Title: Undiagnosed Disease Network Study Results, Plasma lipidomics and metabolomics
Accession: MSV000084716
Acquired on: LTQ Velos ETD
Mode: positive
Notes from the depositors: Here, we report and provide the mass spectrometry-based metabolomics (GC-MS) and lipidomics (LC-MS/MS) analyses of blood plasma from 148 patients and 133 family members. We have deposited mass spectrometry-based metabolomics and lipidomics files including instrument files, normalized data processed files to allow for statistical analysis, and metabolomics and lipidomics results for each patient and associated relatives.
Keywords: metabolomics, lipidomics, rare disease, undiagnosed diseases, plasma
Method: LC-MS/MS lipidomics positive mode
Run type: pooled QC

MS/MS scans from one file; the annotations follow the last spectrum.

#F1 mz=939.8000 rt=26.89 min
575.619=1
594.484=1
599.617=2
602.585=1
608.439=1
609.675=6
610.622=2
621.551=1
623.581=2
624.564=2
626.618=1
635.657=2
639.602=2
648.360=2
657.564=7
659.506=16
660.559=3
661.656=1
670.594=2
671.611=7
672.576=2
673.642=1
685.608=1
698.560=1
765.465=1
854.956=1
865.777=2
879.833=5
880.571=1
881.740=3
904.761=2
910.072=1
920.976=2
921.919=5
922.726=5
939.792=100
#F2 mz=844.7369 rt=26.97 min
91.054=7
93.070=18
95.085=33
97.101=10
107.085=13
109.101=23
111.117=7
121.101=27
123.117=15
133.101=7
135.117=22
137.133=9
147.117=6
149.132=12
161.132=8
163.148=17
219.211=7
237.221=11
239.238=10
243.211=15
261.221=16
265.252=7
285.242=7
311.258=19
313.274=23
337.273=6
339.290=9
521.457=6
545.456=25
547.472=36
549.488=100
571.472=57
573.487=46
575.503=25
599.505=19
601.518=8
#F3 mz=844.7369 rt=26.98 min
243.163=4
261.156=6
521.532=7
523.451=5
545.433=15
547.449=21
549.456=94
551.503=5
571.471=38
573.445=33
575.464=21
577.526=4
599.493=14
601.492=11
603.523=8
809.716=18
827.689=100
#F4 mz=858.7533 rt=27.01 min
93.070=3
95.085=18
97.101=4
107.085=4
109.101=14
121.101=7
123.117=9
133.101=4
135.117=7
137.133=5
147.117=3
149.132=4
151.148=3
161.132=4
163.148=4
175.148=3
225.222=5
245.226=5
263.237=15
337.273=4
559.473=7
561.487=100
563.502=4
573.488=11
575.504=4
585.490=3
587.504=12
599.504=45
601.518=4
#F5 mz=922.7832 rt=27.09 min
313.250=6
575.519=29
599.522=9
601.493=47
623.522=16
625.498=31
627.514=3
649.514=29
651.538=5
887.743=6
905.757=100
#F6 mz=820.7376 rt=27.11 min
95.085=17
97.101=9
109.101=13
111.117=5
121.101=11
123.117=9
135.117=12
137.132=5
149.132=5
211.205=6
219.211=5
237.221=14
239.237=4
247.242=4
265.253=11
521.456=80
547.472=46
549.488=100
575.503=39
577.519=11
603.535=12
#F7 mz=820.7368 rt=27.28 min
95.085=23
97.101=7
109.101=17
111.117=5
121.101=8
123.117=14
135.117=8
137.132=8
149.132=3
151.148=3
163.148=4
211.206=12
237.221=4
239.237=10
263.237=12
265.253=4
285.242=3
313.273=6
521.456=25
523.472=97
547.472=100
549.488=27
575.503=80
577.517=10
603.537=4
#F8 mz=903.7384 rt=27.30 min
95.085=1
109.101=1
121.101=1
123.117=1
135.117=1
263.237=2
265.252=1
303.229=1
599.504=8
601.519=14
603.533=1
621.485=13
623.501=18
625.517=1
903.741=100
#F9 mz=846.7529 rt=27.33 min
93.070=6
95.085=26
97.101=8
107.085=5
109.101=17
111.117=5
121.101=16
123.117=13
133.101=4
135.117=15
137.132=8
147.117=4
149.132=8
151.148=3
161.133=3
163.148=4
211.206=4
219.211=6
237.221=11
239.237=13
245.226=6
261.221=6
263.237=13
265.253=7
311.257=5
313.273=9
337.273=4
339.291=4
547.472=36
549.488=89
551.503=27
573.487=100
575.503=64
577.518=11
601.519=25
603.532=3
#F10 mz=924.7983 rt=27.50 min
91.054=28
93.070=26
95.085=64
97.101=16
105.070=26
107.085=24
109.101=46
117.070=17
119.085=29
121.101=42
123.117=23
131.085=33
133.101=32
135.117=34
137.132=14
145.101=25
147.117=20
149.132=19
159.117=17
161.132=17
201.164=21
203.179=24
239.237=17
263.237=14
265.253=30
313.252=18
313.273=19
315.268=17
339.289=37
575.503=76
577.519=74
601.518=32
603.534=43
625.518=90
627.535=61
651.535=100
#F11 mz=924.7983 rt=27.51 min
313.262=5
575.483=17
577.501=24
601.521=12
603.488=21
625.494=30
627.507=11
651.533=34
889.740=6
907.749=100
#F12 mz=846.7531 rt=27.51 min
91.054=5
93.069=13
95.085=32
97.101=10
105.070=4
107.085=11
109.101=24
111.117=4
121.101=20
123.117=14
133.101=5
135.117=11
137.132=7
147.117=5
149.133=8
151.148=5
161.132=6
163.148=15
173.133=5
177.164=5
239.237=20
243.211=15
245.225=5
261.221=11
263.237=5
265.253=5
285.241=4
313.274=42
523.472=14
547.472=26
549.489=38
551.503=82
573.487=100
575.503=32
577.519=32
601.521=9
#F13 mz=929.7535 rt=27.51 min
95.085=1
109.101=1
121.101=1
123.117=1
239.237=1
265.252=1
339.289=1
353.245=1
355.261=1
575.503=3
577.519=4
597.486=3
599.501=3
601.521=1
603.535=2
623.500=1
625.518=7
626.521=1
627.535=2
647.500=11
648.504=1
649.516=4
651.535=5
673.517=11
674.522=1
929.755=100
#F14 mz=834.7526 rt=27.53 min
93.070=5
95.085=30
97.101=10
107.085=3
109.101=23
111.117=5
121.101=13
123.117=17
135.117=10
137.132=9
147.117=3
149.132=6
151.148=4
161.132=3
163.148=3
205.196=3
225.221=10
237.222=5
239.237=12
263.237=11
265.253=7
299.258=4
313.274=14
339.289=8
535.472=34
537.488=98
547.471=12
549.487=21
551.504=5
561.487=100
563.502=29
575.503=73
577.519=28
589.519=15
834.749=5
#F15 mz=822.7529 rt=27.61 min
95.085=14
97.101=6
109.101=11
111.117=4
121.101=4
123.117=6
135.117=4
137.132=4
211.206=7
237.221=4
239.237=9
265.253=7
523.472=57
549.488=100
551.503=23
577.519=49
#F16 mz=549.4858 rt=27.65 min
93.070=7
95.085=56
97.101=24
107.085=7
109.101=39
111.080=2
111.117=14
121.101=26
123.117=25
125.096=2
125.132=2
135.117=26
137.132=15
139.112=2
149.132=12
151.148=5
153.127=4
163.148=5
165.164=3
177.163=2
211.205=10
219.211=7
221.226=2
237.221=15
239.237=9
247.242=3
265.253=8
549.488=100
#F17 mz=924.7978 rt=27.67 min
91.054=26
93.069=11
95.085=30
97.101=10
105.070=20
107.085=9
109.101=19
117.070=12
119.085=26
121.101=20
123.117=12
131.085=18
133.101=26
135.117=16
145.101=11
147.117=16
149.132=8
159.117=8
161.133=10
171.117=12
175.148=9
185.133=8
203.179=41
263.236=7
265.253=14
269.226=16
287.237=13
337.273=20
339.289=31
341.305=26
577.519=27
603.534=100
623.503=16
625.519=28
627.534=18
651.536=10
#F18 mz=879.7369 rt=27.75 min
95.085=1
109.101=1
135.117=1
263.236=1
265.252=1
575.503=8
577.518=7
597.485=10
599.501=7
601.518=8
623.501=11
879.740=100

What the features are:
F1 (939.8000): Unknown.
F2 (844.7369): Lipid: TG 50:4 (C53H94O6, [M+NH4]+). Sum composition; the individual chains are not resolved.
Peak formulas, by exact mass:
  601.518 = C39H69O4+
  599.505 = C39H67O4+
  575.503 = C37H67O4+
  573.487 = C37H65O4+
  571.472 = C37H63O4+
  549.488 = C35H65O4+
  547.472 = C35H63O4+
  545.456 = C35H61O4+
  521.457 = C33H61O4+
  339.290 = C21H39O3+
  337.273 = C21H37O3+
  313.274 = C19H37O3+
  311.258 = C19H35O3+
  285.242 = C17H33O3+
  265.252 = C18H33O+
  261.221 = C18H29O+
  243.211 = C18H27+
  239.238 = C16H31O+
  237.221 = C16H29O+
  219.211 = C16H27+
  163.148 = C12H19+
  161.132 = C12H17+
  149.132 = C11H17+
  147.117 = C11H15+
  137.133 = C10H17+
  135.117 = C10H15+
  133.101 = C10H13+
  123.117 = C9H15+
  121.101 = C9H13+
  111.117 = C8H15+
  109.101 = C8H13+
  107.085 = C8H11+
  97.101 = C7H13+
  95.085 = C7H11+
  93.070 = C7H9+
  91.054 = C7H7+
F3 (844.7369): Level 3: TG 50:4 | C53H94O6 | [M+NH4]+.
Peak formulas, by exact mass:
  571.471 = C37H63O4+
  551.503 = C35H67O4+
F4 (858.7533): Lipid: TG 51:4 (C54H96O6, [M+NH4]+).
Peak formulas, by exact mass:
  599.504 = C39H67O4+
  587.504 = C38H67O4+
  575.504 = C37H67O4+
  573.488 = C37H65O4+
  561.487 = C36H65O4+
  559.473 = C36H63O4+
  263.237 = C18H31O+
  245.226 = C18H29+
  225.222 = C15H29O+
  149.132 = C11H17+
  137.133 = C10H17+
  135.117 = C10H15+
  123.117 = C9H15+
  121.101 = C9H13+
  109.101 = C8H13+
  97.101 = C7H13+
  95.085 = C7H11+
F5 (922.7832): Ion C59H104NO6+, likely [M+NH4]+ of C59H100O6; structure open. Class: Glycerolipids.
Peak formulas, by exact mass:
  905.757 = C59H101O6+
  623.522 = C38H71O6+
  599.522 = C36H71O6+
  575.519 = C41H67O+
F6 (820.7376): [M+NH4]+ of TG 48:2, C51H94O6 (rule-based lipid annotation).
Peak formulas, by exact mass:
  603.535 = C39H71O4+
  577.519 = C37H69O4+
  575.503 = C37H67O4+
  549.488 = C35H65O4+
  547.472 = C35H63O4+
  521.456 = C33H61O4+
  265.253 = C18H33O+
  237.221 = C16H29O+
  219.211 = C16H27+
  211.205 = C14H27O+
  149.132 = C11H17+
  137.132 = C10H17+
  135.117 = C10H15+
  123.117 = C9H15+
  121.101 = C9H13+
  111.117 = C8H15+
  109.101 = C8H13+
  97.101 = C7H13+
  95.085 = C7H11+
F7 (820.7368): Level 3: TG 48:2 | C51H94O6 | [M+NH4]+. Sum composition; the individual chains are not resolved.
Peak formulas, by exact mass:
  577.517 = C37H69O4+
  575.503 = C37H67O4+
  549.488 = C35H65O4+
  547.472 = C35H63O4+
  523.472 = C33H63O4+
  521.456 = C33H61O4+
  313.273 = C19H37O3+
  265.253 = C18H33O+
  263.237 = C18H31O+
  239.237 = C16H31O+
  211.206 = C14H27O+
  137.132 = C10H17+
  135.117 = C10H15+
  123.117 = C9H15+
  121.101 = C9H13+
  111.117 = C8H15+
  109.101 = C8H13+
  97.101 = C7H13+
  95.085 = C7H11+
F8 (903.7384): Ion C57H100NaO6+, likely [M+Na]+ of C57H100O6; structure open. Class: Glycerolipids.
Peak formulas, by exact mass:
  903.741 = precursor
  621.485 = C39H66NaO4+
  601.519 = C39H69O4+
  599.504 = C39H67O4+
  303.229 = C18H32NaO2+
  265.252 = C18H33O+
  263.237 = C18H31O+
  135.117 = C10H15+
  109.101 = C8H13+
  95.085 = C7H11+
F9 (846.7529): [M+NH4]+ of TG 50:3, C53H96O6 (rule-based lipid annotation).
Peak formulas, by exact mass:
  601.519 = C39H69O4+
  577.518 = C37H69O4+
  575.503 = C37H67O4+
  573.487 = C37H65O4+
  551.503 = C35H67O4+
  549.488 = C35H65O4+
  547.472 = C35H63O4+
  313.273 = C19H37O3+
  311.257 = C19H35O3+
  265.253 = C18H33O+
  263.237 = C18H31O+
  261.221 = C18H29O+
  245.226 = C18H29+
  239.237 = C16H31O+
  237.221 = C16H29O+
  219.211 = C16H27+
  211.206 = C14H27O+
  149.132 = C11H17+
  137.132 = C10H17+
  135.117 = C10H15+
  123.117 = C9H15+
  121.101 = C9H13+
  111.117 = C8H15+
  109.101 = C8H13+
  107.085 = C8H11+
  97.101 = C7H13+
  95.085 = C7H11+
  93.070 = C7H9+
F10 (924.7983): Level 3: TG 56:6 | C59H102O6 | [M+NH4]+.
Peak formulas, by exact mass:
  651.535 = C43H71O4+
  627.535 = C41H71O4+
  625.518 = C41H69O4+
  603.534 = C39H71O4+
  601.518 = C39H69O4+
  577.519 = C37H69O4+
  575.503 = C37H67O4+
  339.289 = C21H39O3+
  315.268 = C22H35O+
  313.273 = C19H37O3+
  313.252 = C22H33O+
  265.253 = C18H33O+
  263.237 = C18H31O+
  239.237 = C16H31O+
  203.179 = C15H23+
  201.164 = C15H21+
  161.132 = C12H17+
  159.117 = C12H15+
  149.132 = C11H17+
  147.117 = C11H15+
  145.101 = C11H13+
  137.132 = C10H17+
  135.117 = C10H15+
  133.101 = C10H13+
  131.085 = C10H11+
  123.117 = C9H15+
  121.101 = C9H13+
  119.085 = C9H11+
  117.070 = C9H9+
  109.101 = C8H13+
  107.085 = C8H11+
  105.070 = C8H9+
  97.101 = C7H13+
  95.085 = C7H11+
  93.070 = C7H9+
  91.054 = C7H7+
F11 (924.7983): [M+NH4]+ of TG 56:6, C59H102O6 (rule-based lipid annotation).
Peak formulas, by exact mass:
  651.533 = C43H71O4+
F12 (846.7531): Lipid: TG 50:3 (C53H96O6, [M+NH4]+). Only the total of carbons and double bonds is known.
Peak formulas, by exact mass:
  601.521 = C39H69O4+
  577.519 = C37H69O4+
  575.503 = C37H67O4+
  573.487 = C37H65O4+
  551.503 = C35H67O4+
  549.489 = C35H65O4+
  547.472 = C35H63O4+
  523.472 = C33H63O4+
  313.274 = C19H37O3+
  265.253 = C18H33O+
  263.237 = C18H31O+
  261.221 = C18H29O+
  243.211 = C18H27+
  239.237 = C16H31O+
  177.164 = C13H21+
  173.133 = C13H17+
  163.148 = C12H19+
  161.132 = C12H17+
  151.148 = C11H19+
  149.133 = C11H17+
  147.117 = C11H15+
  137.132 = C10H17+
  135.117 = C10H15+
  133.101 = C10H13+
  123.117 = C9H15+
  121.101 = C9H13+
  111.117 = C8H15+
  109.101 = C8H13+
  107.085 = C8H11+
  105.070 = C8H9+
  97.101 = C7H13+
  95.085 = C7H11+
  93.069 = C7H9+
  91.054 = C7H7+
F13 (929.7535): Ion C59H102NaO6+, likely [M+Na]+ of C59H102O6; structure open. Class: Glycerolipids.
Peak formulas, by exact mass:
  929.755 = precursor
  673.517 = C43H70NaO4+
  651.535 = C43H71O4+
  649.516 = C41H70NaO4+
  647.500 = C41H68NaO4+
  627.535 = C41H71O4+
  623.500 = C39H68NaO4+
  603.535 = C39H71O4+
  577.519 = C37H69O4+
  575.503 = C37H67O4+
  355.261 = C22H36NaO2+
  353.245 = C22H34NaO2+
  339.289 = C21H39O3+
  265.252 = C18H33O+
  239.237 = C16H31O+
  123.117 = C9H15+
  121.101 = C9H13+
  109.101 = C8H13+
  95.085 = C7H11+
F14 (834.7526): [M+NH4]+ of TG 49:2, C52H96O6 (rule-based lipid annotation).
Peak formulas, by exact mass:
  834.749 = precursor
  589.519 = C38H69O4+
  577.519 = C37H69O4+
  575.503 = C37H67O4+
  563.502 = C36H67O4+
  561.487 = C36H65O4+
  551.504 = C35H67O4+
  549.487 = C35H65O4+
  547.471 = C35H63O4+
  537.488 = C34H65O4+
  535.472 = C34H63O4+
  339.289 = C21H39O3+
  313.274 = C19H37O3+
  299.258 = C18H35O3+
  265.253 = C18H33O+
  263.237 = C18H31O+
  239.237 = C16H31O+
  237.222 = C16H29O+
  225.221 = C15H29O+
  149.132 = C11H17+
  137.132 = C10H17+
  135.117 = C10H15+
  123.117 = C9H15+
  121.101 = C9H13+
  111.117 = C8H15+
  109.101 = C8H13+
  97.101 = C7H13+
  95.085 = C7H11+
  93.070 = C7H9+
F15 (822.7529): Level 3: TG 48:1 | C51H96O6 | [M+NH4]+.
Peak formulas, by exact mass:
  577.519 = C37H69O4+
  551.503 = C35H67O4+
  549.488 = C35H65O4+
  523.472 = C33H63O4+
  265.253 = C18H33O+
  239.237 = C16H31O+
  211.206 = C14H27O+
  137.132 = C10H17+
  135.117 = C10H15+
  123.117 = C9H15+
  121.101 = C9H13+
  109.101 = C8H13+
  97.101 = C7H13+
  95.085 = C7H11+
F16 (549.4858): Ion formula C35H65O4+; adduct and structure open. Class: Glycerolipids.
Peak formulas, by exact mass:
  549.488 = precursor
  265.253 = C18H33O+
  247.242 = C18H31+
  239.237 = C16H31O+
  237.221 = C16H29O+
  219.211 = C16H27+
  211.205 = C14H27O+
  177.163 = C13H21+
  165.164 = C12H21+
  163.148 = C12H19+
  153.127 = C10H17O+
  151.148 = C11H19+
  149.132 = C11H17+
  139.112 = C9H15O+
  137.132 = C10H17+
  135.117 = C10H15+
  125.132 = C9H17+
  123.117 = C9H15+
  121.101 = C9H13+
  111.117 = C8H15+
  111.080 = C7H11O+
  109.101 = C8H13+
  107.085 = C8H11+
  97.101 = C7H13+
  95.085 = C7H11+
  93.070 = C7H9+
F17 (924.7978): Level 3: TG 56:6 | C59H102O6 | [M+NH4]+.
Peak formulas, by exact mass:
  651.536 = C43H71O4+
  627.534 = C41H71O4+
  625.519 = C41H69O4+
  623.503 = C41H67O4+
  603.534 = C39H71O4+
  577.519 = C37H69O4+
  341.305 = C21H41O3+
  339.289 = C21H39O3+
  337.273 = C21H37O3+
  287.237 = C20H31O+
  269.226 = C20H29+
  265.253 = C18H33O+
  263.236 = C18H31O+
  203.179 = C15H23+
  185.133 = C14H17+
  175.148 = C13H19+
  171.117 = C13H15+
  161.133 = C12H17+
  159.117 = C12H15+
  149.132 = C11H17+
  147.117 = C11H15+
  145.101 = C11H13+
  135.117 = C10H15+
  133.101 = C10H13+
  131.085 = C10H11+
  123.117 = C9H15+
  121.101 = C9H13+
  119.085 = C9H11+
  117.070 = C9H9+
  109.101 = C8H13+
  107.085 = C8H11+
  105.070 = C8H9+
  97.101 = C7H13+
  95.085 = C7H11+
  93.069 = C7H9+
  91.054 = C7H7+
F18 (879.7369): Ion C55H100NaO6+, likely [M+Na]+ of C55H100O6; structure open. Class: Glycerolipids.
Peak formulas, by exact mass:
  879.740 = precursor
  623.501 = C39H68NaO4+
  597.485 = C37H66NaO4+
  575.503 = C37H67O4+
  265.252 = C18H33O+
  263.236 = C18H31O+
  135.117 = C10H15+
  109.101 = C8H13+
  95.085 = C7H11+
